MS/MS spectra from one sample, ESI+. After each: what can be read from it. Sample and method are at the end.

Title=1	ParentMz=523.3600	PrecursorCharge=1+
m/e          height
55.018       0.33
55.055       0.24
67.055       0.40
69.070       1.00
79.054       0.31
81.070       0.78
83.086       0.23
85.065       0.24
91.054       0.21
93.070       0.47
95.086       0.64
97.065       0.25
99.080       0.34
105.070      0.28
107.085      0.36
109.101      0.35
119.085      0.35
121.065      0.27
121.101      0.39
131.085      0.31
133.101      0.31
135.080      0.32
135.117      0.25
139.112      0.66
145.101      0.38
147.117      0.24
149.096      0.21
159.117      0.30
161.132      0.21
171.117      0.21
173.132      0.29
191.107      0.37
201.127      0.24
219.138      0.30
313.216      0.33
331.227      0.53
Precursor ion composition C30H51O7+; no structure assigned. Retention time: 285 s.
Peak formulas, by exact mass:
55.018: C3H3O+
55.055: C4H7+
67.055: C5H7+
69.070: C5H9+
79.054: C6H7+
81.070: C6H9+
83.086: C6H11+
85.065: C5H9O+
91.054: C7H7+
93.070: C7H9+
95.086: C7H11+
97.065: C6H9O+
99.080: C6H11O+
105.070: C8H9+
107.085: C8H11+
109.101: C8H13+
119.085: C9H11+
121.065: C8H9O+
131.085: C10H11+
135.080: C9H11O+
139.112: C9H15O+
145.101: C11H13+
147.117: C11H15+
149.096: C10H13O+
159.117: C12H15+
161.132: C12H17+
171.117: C13H15+
173.132: C13H17+
191.107: C12H15O2+
201.127: C14H17O+
219.138: C14H19O2+
331.227: C21H31O3+

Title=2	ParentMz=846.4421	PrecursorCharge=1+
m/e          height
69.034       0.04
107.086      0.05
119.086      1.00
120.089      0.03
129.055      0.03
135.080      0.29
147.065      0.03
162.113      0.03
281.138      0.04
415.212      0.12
No annotation. Retention time: 291 s.

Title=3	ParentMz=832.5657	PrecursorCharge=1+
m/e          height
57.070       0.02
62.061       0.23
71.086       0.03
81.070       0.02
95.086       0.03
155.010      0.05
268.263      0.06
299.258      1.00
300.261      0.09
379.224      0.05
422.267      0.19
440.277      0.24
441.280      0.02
Not annotated. Retention time: 297 s.

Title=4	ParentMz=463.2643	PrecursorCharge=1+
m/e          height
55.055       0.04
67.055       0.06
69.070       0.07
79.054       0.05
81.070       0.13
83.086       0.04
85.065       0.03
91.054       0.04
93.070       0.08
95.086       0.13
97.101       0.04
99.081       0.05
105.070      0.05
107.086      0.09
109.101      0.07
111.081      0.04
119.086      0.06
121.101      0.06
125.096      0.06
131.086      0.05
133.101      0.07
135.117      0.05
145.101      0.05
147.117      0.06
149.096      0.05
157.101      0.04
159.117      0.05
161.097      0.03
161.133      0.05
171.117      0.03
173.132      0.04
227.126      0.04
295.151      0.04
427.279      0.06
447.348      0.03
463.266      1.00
Tentative composition C24H40NaO7+. Another ion of the same compound would help confirm this. Retention time: 279 s.
Peak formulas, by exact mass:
55.055: C4H7+
67.055: C5H7+
69.070: C5H9+
79.054: C6H7+
81.070: C6H9+
83.086: C6H11+
85.065: C5H9O+
91.054: C7H7+
93.070: C7H9+
95.086: C7H11+
97.101: C7H13+
99.081: C6H11O+
105.070: C8H9+
107.086: C8H11+
109.101: C8H13+
111.081: C7H11O+
119.086: C9H11+
125.096: C8H13O+
131.086: C10H11+
145.101: C11H13+
147.117: C11H15+
149.096: C10H13O+
157.101: C12H13+
159.117: C12H15+
161.097: C11H13O+
161.133: C12H17+
171.117: C13H15+
173.132: C13H17+
295.151: C14H24NaO5+
463.266: C24H40NaO7+ precursor

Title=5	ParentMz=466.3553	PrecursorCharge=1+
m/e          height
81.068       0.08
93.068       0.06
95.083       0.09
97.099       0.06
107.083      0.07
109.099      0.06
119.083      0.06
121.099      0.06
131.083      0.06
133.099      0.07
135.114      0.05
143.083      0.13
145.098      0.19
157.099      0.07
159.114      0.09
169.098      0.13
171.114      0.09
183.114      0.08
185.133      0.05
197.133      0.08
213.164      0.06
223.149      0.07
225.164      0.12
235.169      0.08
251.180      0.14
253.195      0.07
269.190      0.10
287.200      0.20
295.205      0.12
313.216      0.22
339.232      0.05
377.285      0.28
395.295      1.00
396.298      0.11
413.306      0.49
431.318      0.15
Likely formula C27H44O5 ([M+NH4]+, ion C27H48NO5+). Class: Steroids and steroid derivatives. Retention time: 288 s.
Peak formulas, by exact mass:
185.133: C14H17+
197.133: C15H17+
213.164: C16H21+
223.149: C17H19+
225.164: C17H21+
235.169: C15H23O2+
251.180: C19H23+
253.195: C19H25+
377.285: C27H37O+ loss of H11NO4
395.295: C27H39O2+ loss of H9NO3
413.306: C27H41O3+ loss of 2 H2O + NH3
431.318: C27H43O4+ loss of H2O + NH3
Ranked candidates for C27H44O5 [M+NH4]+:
3alpha,12alpha-Dihydroxy-7-oxo-5beta-cholestan-26-oic acid, CC(CCCC(C)C1CCC2C3C(=O)CC4CC(O)CCC4(C)C3CC(O)C12C)C(=O)O: 15%
CC1(C)CCC(C(C)(O)C2CCC3(O)C4=CCC5CC(O)C(O)CC5(C)C4CCC23C)O1: 4%
something else: 81%

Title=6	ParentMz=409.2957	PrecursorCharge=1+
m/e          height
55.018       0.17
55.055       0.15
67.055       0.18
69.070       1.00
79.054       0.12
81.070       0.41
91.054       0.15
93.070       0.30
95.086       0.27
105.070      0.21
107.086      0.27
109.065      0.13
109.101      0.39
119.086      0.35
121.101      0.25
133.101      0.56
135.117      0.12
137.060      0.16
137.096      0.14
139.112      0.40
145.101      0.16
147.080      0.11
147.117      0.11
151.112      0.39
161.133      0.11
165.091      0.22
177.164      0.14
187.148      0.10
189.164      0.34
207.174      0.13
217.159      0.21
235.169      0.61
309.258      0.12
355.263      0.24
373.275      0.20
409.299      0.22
Tentative composition C24H41O5+. Retention time: 291 s.
Peak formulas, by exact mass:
55.018: C3H3O+
55.055: C4H7+
67.055: C5H7+
69.070: C5H9+
79.054: C6H7+
81.070: C6H9+
91.054: C7H7+
93.070: C7H9+
95.086: C7H11+
105.070: C8H9+
107.086: C8H11+
109.065: C7H9O+
109.101: C8H13+
119.086: C9H11+
137.060: C8H9O2+
137.096: C9H13O+
139.112: C9H15O+
145.101: C11H13+
147.080: C10H11O+
147.117: C11H15+
151.112: C10H15O+
161.133: C12H17+
165.091: C10H13O2+
177.164: C13H21+
187.148: C14H19+
189.164: C14H21+
207.174: C14H23O+
217.159: C15H21O+
235.169: C15H23O2+
309.258: C23H33+
355.263: C24H35O2+ loss of 3 H2O
373.275: C24H37O3+ loss of 2 H2O
409.299: C24H41O5+ precursor

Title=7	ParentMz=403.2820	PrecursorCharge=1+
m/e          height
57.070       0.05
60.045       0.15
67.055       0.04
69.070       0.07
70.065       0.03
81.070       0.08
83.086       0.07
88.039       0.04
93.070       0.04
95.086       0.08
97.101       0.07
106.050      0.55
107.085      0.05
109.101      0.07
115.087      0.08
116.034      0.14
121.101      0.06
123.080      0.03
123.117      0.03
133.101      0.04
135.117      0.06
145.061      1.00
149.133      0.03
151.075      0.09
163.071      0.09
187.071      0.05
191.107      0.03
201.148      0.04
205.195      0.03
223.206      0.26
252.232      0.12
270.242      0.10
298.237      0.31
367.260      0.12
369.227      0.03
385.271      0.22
Likely formula C20H38N2O6 ([M+H]+, ion C20H39N2O6+). Class: Carboxylic acids and derivatives. Retention time: 295 s.
Peak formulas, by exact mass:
57.070: C4H9+
60.045: C2H6NO+
69.070: C5H9+
81.070: C6H9+
83.086: C6H11+
88.039: C3H6NO2+
95.086: C7H11+
97.101: C7H13+
106.050: C3H8NO3+
107.085: C8H11+
109.101: C8H13+
115.087: C5H11N2O+
116.034: C4H6NO3+
145.061: C5H9N2O3+
151.075: C9H11O2+
163.071: C5H11N2O4+
187.071: C7H11N2O4+
201.148: C11H21O3+
223.206: C15H27O+
252.232: C16H30NO+
270.242: C16H32NO2+
298.237: C17H32NO3+
367.260: C20H35N2O4+ loss of 2 H2O
385.271: C20H37N2O5+ loss of H2O
Ranked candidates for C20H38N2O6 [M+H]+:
CC(C)CCCCCCCCCC(O)CC(=O)NCC(=O)NC(CO)C(=O)O (in silico): 12%
CCCCCCCCCCCCC(O)CC(=O)NCC(=O)NC(CO)C(=O)O (in silico): 6%
something else: 82%

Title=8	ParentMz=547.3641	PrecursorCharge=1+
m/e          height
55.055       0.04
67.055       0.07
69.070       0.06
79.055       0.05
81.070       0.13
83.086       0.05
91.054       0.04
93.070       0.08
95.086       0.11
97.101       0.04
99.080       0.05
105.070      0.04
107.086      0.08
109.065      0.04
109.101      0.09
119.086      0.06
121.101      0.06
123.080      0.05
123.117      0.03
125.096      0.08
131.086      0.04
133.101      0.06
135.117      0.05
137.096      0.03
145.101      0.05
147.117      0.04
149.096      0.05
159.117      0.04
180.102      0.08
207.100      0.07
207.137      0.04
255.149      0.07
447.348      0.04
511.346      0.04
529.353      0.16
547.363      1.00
Precursor ion composition C32H51O7+; no structure assigned. Retention time: 282 s.
Peak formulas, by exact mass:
55.055: C4H7+
67.055: C5H7+
69.070: C5H9+
79.055: C6H7+
81.070: C6H9+
83.086: C6H11+
91.054: C7H7+
93.070: C7H9+
95.086: C7H11+
97.101: C7H13+
99.080: C6H11O+
105.070: C8H9+
107.086: C8H11+
109.065: C7H9O+
109.101: C8H13+
119.086: C9H11+
123.080: C8H11O+
123.117: C9H15+
125.096: C8H13O+
131.086: C10H11+
137.096: C9H13O+
145.101: C11H13+
147.117: C11H15+
149.096: C10H13O+
159.117: C12H15+
207.137: C13H19O2+
447.348: C28H47O4+
529.353: C32H49O6+ loss of H2O
547.363: C32H51O7+ precursor

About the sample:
Source: Homo sapiens
Mass spectrometer: Q Exactive
Preparation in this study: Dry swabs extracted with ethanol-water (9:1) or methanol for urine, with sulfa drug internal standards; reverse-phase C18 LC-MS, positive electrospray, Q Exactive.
This injection: material: feces; method: C18 positive ESI, Q Exactive; extract: ethanol-water (9:1); clinical group: healthy
Title: Amerindians UrbanizationGradient
